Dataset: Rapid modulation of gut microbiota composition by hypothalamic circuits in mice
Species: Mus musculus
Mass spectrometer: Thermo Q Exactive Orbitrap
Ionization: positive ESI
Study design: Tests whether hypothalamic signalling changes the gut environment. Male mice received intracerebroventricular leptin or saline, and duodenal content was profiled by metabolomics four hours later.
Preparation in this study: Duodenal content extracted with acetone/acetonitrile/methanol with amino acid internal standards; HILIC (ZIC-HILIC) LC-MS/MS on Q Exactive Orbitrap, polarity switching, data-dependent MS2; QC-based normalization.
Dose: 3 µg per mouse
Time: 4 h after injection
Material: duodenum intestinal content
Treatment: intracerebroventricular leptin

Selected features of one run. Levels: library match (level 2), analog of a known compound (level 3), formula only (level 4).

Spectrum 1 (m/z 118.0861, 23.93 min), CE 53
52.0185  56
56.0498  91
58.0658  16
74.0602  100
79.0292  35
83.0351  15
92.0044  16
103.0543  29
The ion is C5H12NO2+. (p = 0.99).
Fragment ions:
  52.0185 C3H2N+ (C2H10O2 lost)
  56.0498 C3H6N+ (C2H6O2 lost)
  58.0658 C3H8N+ (C2H4O2 lost)
  74.0602 C3H8NO+ (C2H4O lost)

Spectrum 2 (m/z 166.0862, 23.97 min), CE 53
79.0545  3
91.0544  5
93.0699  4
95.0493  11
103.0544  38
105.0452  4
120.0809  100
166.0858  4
[M+H]+, C9H11NO2, NC(Cc1ccccc1)C(=O)O, Phenylalanine [level 2]. Belongs to Carboxylic acids and derivatives.
Fragment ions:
  79.0545 C6H7+ (*c1ccccc1)
  91.0544 C7H7+ benzyl/tropylium
  93.0699 C7H9+ (*Cc1ccccc1)
  95.0493 C6H7O+ (C3H5NO lost)
  103.0544 C8H7+ (CH5NO2 lost)
  120.0809 C8H10N+ phenylalanine immonium
  166.0858 C9H12NO2+ precursor

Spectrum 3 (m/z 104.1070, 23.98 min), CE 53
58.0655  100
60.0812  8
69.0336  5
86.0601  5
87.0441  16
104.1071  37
The ion is C5H14NO+. Likely class: Organonitrogen compounds. (p = 1.00).
Fragment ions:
  58.0655 C3H8N+ (C2H6O lost)
  60.0812 C3H10N+ (C2H4O lost)
  104.1071 C5H14NO+ precursor

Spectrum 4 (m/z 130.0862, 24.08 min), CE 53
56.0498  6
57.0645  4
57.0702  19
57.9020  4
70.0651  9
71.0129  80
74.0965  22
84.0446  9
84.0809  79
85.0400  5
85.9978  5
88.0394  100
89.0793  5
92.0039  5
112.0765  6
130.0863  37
C6H12NO2+; most likely C6H11NO2 as [M+H]+. No structure assigned. (p = 0.97).
Candidates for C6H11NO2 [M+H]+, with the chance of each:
  Pipecolic acid, O=C(O)C1CCCCN1: 0.33
  2-iminohexanoic acid, CCCCC(=N)C(=O)O: 0.04
  other: 0.63
Fragment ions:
  56.0498 C3H6N+ (C3H6O2 lost)
  57.0702 C4H9+ (C2H3NO2 lost)
  70.0651 C4H8N+ (C2H4O2 lost)
  71.0129 C3H3O2+ (C3H9N lost)
  74.0965 C4H12N+ (C2O2 lost)
  84.0446 C4H6NO+ (C2H6O lost)
  84.0809 C5H10N+ (CH2O2 lost)
  88.0394 C3H6NO2+ (C3H6 lost)
  112.0765 C6H10NO+ (H2O lost)
  130.0863 C6H12NO2+ precursor

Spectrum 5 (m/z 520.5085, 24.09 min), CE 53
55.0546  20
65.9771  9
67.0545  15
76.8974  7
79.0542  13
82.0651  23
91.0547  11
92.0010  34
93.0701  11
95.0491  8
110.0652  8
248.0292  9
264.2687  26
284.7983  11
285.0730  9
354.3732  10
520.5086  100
Level 3: Cer 18:1;O2/16:0 | C34H67NO3 | [M+H-H2O]+.
Fragment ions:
  55.0546 C4H7+
  67.0545 C5H7+
  79.0542 C6H7+
  82.0651 C5H8N+
  91.0547 C7H7+
  93.0701 C7H9+
  95.0491 C6H7O+
  264.2687 C18H34N+
  354.3732 C23H48NO+
  520.5086 C34H66NO2+ precursor

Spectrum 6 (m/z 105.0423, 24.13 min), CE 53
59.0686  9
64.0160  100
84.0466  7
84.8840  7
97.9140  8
The ion is C4H6N2Na+. This ion alone may not settle the call. (p = 0.98).
Fragment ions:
  64.0160 C2H3NNa+ (C2H3N lost)

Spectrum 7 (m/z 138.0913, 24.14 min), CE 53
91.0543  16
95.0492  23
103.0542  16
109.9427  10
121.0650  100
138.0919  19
The ion is C8H12NO+. (p = 1.00).
Fragment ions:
  91.0543 C7H7+ (CH5NO lost)
  95.0492 C6H7O+ (C2H5N lost)
  103.0542 C8H7+ (H2O + NH3 lost)
  121.0650 C8H9O+ (NH3 lost)
  138.0919 C8H12NO+ precursor

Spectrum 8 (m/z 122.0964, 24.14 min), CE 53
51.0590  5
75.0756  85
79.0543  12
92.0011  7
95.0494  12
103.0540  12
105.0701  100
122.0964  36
The ion is C8H12N+. (p = 1.00).
Fragment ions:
  79.0543 C6H7+ (C2H5N lost)
  105.0701 C8H9+ (NH3 lost)
  122.0964 C8H12N+ precursor

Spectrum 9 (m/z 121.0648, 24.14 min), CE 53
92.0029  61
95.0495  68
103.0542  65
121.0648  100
The ion is C8H9O+. (p = 1.00).
Fragment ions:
  95.0495 C6H7O+ (C2H2 lost)
  103.0542 C8H7+ (H2O lost)
  121.0648 C8H9O+ precursor

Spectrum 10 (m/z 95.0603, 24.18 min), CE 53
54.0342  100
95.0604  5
The ion is C5H7N2+. (p = 1.00).
Fragment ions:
  54.0342 C3H4N+ (C2H3N lost)
  95.0604 C5H7N2+ precursor

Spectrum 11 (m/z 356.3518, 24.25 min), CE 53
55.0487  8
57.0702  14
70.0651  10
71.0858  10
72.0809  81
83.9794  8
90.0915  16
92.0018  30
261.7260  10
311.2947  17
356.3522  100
C22H46NO2+; most likely C22H45NO2 as [M+H]+. No structure assigned. (p = 0.96).
Candidates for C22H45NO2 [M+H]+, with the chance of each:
  2-(dimethylamino)ethyl octadecanoate, CCCCCCCCCCCCCCCCCC(=O)OCCN(C)C: 0.28
  1-(dimethylamino)ethyl octadecanoate, CCCCCCCCCCCCCCCCCC(=O)OC(C)N(C)C: 0.04
  other: 0.68
Fragment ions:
  57.0702 C4H9+
  70.0651 C4H8N+
  71.0858 C5H11+
  72.0809 C4H10N+
  90.0915 C4H12NO+
  311.2947 C20H39O2+ (C2H7N lost)
  356.3522 C22H46NO2+ precursor

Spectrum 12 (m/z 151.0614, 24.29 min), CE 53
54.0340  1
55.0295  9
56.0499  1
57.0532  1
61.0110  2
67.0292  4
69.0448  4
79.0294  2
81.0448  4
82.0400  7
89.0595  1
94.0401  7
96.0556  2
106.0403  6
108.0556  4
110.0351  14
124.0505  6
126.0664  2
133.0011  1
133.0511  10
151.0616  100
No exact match. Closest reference: Hypoxanthine, O=c1[nH]cnc2[nH]cnc12 ([M+H]+ 137.0458), shifted by +14.0157 (+CH2). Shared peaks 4, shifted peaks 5. Ion C6H7N4O+, neutral C6H6N4O. Treat the relationship as a lead only.
Fragment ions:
  54.0340 C3H4N+ (C3H3N3O lost)
  55.0295 C2H3N2+ (C4H4N2O lost)
  67.0292 C3H3N2+ (C3H4N2O lost)
  69.0448 C3H5N2+ (C3H2N2O lost)
  79.0294 C4H3N2+ (C2H4N2O lost)
  81.0448 C4H5N2+ (C2H2N2O lost)
  82.0400 C3H4N3+ (C3H3NO lost)
  94.0401 C4H4N3+ (C2H3NO lost)
  96.0556 C4H6N3+ (C2HNO lost)
  106.0403 C5H4N3+ (CH3NO lost)
  108.0556 C5H6N3+ (HNCO lost)
  110.0351 C4H4N3O+ (C2H3N lost)
  124.0505 C5H6N3O+ (HCN lost)
  133.0511 C6H5N4+ (H2O lost)
  151.0616 C6H7N4O+ precursor

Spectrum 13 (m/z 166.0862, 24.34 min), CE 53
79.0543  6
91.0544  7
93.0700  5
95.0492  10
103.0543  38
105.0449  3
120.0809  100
[M+H]+, C9H11NO2, NC(Cc1ccccc1)C(=O)O, Phenylalanine [level 2]. Class: Organic acids and derivatives > Carboxylic acids and derivatives.
Fragment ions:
  79.0543 C6H7+ (*c1ccccc1)
  91.0544 C7H7+ benzyl/tropylium
  93.0700 C7H9+ (*Cc1ccccc1)
  95.0492 C6H7O+ (C3H5NO lost)
  103.0543 C8H7+ (CH5NO2 lost)
  120.0809 C8H10N+ phenylalanine immonium

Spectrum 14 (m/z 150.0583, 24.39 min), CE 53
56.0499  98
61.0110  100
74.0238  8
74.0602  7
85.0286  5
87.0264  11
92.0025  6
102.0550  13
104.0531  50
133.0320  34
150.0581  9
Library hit: Methionine; C5H11NO2S; [M+H]+; CSCCC(N)C(=O)O. Class: Organic acids and derivatives > Carboxylic acids and derivatives.
Fragment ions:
  56.0499 C3H6N+ (C2H6O2S lost)
  61.0110 C2H5S+ (C3H7NO2 lost)
  74.0238 C2H4NO2+ (C3H8S lost)
  74.0602 C3H8NO+ (C2H4OS lost)
  85.0286 C4H5O2+ (CH7NS lost)
  87.0264 C4H7S+ (CH5NO2 lost)
  102.0550 C4H8NO2+ (CH4S lost)
  104.0531 C4H10NS+ (CH2O2 lost)
  133.0320 C5H9O2S+ (NH3 lost)
  150.0581 C5H12NO2S+ precursor

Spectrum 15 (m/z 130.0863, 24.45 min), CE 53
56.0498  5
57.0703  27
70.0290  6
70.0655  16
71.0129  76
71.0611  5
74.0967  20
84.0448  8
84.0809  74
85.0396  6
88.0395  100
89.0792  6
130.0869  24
C6H12NO2+; most likely C6H11NO2 as [M+H]+. No structure assigned. Likely class: Carboxylic acids and derivatives. (p = 0.98).
Candidates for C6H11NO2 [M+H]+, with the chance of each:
  Pipecolic acid, O=C(O)C1CCCCN1: 0.33
  2-iminohexanoic acid, CCCCC(=N)C(=O)O: 0.04
  other: 0.63
Fragment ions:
  56.0498 C3H6N+ (C3H6O2 lost)
  57.0703 C4H9+ (C2H3NO2 lost)
  70.0290 C3H4NO+ (C3H8O lost)
  70.0655 C4H8N+ (C2H4O2 lost)
  71.0129 C3H3O2+ (C3H9N lost)
  74.0967 C4H12N+ (C2O2 lost)
  84.0448 C4H6NO+ (C2H6O lost)
  84.0809 C5H10N+ (CH2O2 lost)
  88.0395 C3H6NO2+ (C3H6 lost)
  130.0869 C6H12NO2+ precursor

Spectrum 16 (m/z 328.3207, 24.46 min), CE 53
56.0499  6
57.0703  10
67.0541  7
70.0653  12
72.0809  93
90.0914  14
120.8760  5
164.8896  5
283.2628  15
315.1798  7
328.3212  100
C20H42NO2+; most likely C20H41NO2 as [M+H]+. No structure assigned. Likely class: Fatty Acyls. (p = 0.96).
Candidates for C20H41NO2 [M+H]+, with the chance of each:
  2-(dimethylamino)ethyl hexadecanoate, CCCCCCCCCCCCCCCC(=O)OCCN(C)C: 0.16
  1-(dimethylamino)ethyl hexadecanoate, CCCCCCCCCCCCCCCC(=O)OC(C)N(C)C: 0.09
  other: 0.75
Fragment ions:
  56.0499 C3H6N+
  57.0703 C4H9+
  67.0541 C5H7+
  70.0653 C4H8N+
  72.0809 C4H10N+
  90.0914 C4H12NO+
  283.2628 C18H35O2+ (C2H7N lost)
  328.3212 C20H42NO2+ precursor

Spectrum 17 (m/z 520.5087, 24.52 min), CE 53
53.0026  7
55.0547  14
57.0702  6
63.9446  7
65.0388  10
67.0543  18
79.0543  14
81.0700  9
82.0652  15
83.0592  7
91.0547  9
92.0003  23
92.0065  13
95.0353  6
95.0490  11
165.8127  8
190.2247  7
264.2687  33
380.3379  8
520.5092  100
Cer 18:1;O2/16:0, C34H67NO3, [M+H-H2O]+; ceramide by its class-specific fragments.
Fragment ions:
  53.0026 C3HO+
  55.0547 C4H7+
  57.0702 C4H9+
  65.0388 C5H5+
  67.0543 C5H7+
  79.0543 C6H7+
  81.0700 C6H9+
  82.0652 C5H8N+
  91.0547 C7H7+
  95.0490 C6H7O+
  264.2687 C18H34N+
  520.5092 C34H66NO2+ precursor

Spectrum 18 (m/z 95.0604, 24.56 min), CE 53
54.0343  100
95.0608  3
The ion is C5H7N2+. (p = 1.00).
Fragment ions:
  54.0343 C3H4N+ (C2H3N lost)
  95.0608 C5H7N2+ precursor

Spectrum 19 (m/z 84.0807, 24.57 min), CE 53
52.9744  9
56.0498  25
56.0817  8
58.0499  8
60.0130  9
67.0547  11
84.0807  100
The ion is C5H10N+. (p = 0.97).
Fragment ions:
  56.0498 C3H6N+ (C2H4 lost)
  67.0547 C5H7+ (NH3 lost)
  84.0807 C5H10N+ precursor

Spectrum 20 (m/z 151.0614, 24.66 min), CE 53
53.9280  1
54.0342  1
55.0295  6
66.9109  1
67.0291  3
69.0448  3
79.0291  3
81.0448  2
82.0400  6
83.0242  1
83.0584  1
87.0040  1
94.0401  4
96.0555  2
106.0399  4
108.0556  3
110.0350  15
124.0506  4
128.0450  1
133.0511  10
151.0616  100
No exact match. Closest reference: Hypoxanthine, O=c1[nH]cnc2[nH]cnc12 ([M+H]+ 137.0458), shifted by +14.0157 (+CH2). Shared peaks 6, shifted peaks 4. Likely C6H6N4O, observed as [M+H]+. The formula is firmer than the structure.
Fragment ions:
  54.0342 C3H4N+ (C3H3N3O lost)
  55.0295 C2H3N2+ (C4H4N2O lost)
  67.0291 C3H3N2+ (C3H4N2O lost)
  69.0448 C3H5N2+ (C3H2N2O lost)
  79.0291 C4H3N2+ (C2H4N2O lost)
  81.0448 C4H5N2+ (C2H2N2O lost)
  82.0400 C3H4N3+ (C3H3NO lost)
  83.0242 C3H3N2O+ (C3H4N2 lost)
  94.0401 C4H4N3+ (C2H3NO lost)
  96.0555 C4H6N3+ (C2HNO lost)
  106.0399 C5H4N3+ (CH3NO lost)
  108.0556 C5H6N3+ (HNCO lost)
  110.0350 C4H4N3O+ (C2H3N lost)
  124.0506 C5H6N3O+ (HCN lost)
  133.0511 C6H5N4+ (H2O lost)
  151.0616 C6H7N4O+ precursor

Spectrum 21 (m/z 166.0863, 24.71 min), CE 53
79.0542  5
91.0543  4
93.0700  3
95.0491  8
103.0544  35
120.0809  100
Level 2: Phenylalanine | C9H11NO2 | [M+H]+ | c1ccc(CC(N)C(=O)O)cc1.
Fragment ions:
  79.0542 C6H7+ (*c1ccccc1)
  91.0543 C7H7+ benzyl/tropylium
  93.0700 C7H9+ (*Cc1ccccc1)
  95.0491 C6H7O+ (C3H5NO lost)
  103.0544 C8H7+ (CH5NO2 lost)
  120.0809 C8H10N+ phenylalanine immonium

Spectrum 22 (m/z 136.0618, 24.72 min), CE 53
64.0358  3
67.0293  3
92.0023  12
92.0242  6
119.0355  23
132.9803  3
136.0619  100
The ion is C5H6N5+. Likely class: Imidazopyrimidines. (p = 1.00).
Fragment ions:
  67.0293 C3H3N2+ (C2H3N3 lost)
  92.0242 C4H2N3+ (CH4N2 lost)
  119.0355 C5H3N4+ (NH3 lost)
  136.0619 C5H6N5+ precursor

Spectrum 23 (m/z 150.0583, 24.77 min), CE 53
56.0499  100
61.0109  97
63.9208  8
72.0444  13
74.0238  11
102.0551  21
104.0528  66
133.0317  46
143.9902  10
[M+H]+, C5H11NO2S, CSCCC(N)C(=O)O, Methionine [level 2]. Compound class: Carboxylic acids and derivatives.
Fragment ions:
  56.0499 C3H6N+ (C2H6O2S lost)
  61.0109 C2H5S+ (C3H7NO2 lost)
  102.0551 C4H8NO2+ (CH4S lost)
  104.0528 C4H10NS+ (CH2O2 lost)
  133.0317 C5H9O2S+ (NH3 lost)

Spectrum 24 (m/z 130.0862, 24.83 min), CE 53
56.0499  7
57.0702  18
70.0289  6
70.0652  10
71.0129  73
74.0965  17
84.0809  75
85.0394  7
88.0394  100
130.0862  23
C6H12NO2+; most likely C6H11NO2 as [M+H]+. No structure assigned. Likely class: Carboxylic acids and derivatives. (p = 0.99).
Candidates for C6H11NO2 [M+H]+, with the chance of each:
  Pipecolic acid, O=C(O)C1CCCCN1: 0.34
  2-iminohexanoic acid, CCCCC(=N)C(=O)O: 0.04
  other: 0.62
Fragment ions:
  56.0499 C3H6N+ (C3H6O2 lost)
  57.0702 C4H9+ (C2H3NO2 lost)
  70.0289 C3H4NO+ (C3H8O lost)
  70.0652 C4H8N+ (C2H4O2 lost)
  71.0129 C3H3O2+ (C3H9N lost)
  74.0965 C4H12N+ (C2O2 lost)
  84.0809 C5H10N+ (CH2O2 lost)
  88.0394 C3H6NO2+ (C3H6 lost)
  130.0862 C6H12NO2+ precursor

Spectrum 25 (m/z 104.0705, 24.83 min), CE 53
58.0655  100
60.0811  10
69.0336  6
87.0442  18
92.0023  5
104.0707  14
C4H10NO2+; most likely C4H9NO2 as [M+H]+. No structure assigned. (p = 0.87).
Fragment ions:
  58.0655 C3H8N+ (CH2O2 lost)
  60.0811 C3H10N+ (CO2 lost)
  69.0336 C4H5O+ (H2O + NH3 lost)
  87.0442 C4H7O2+ (NH3 lost)
  104.0707 C4H10NO2+ precursor
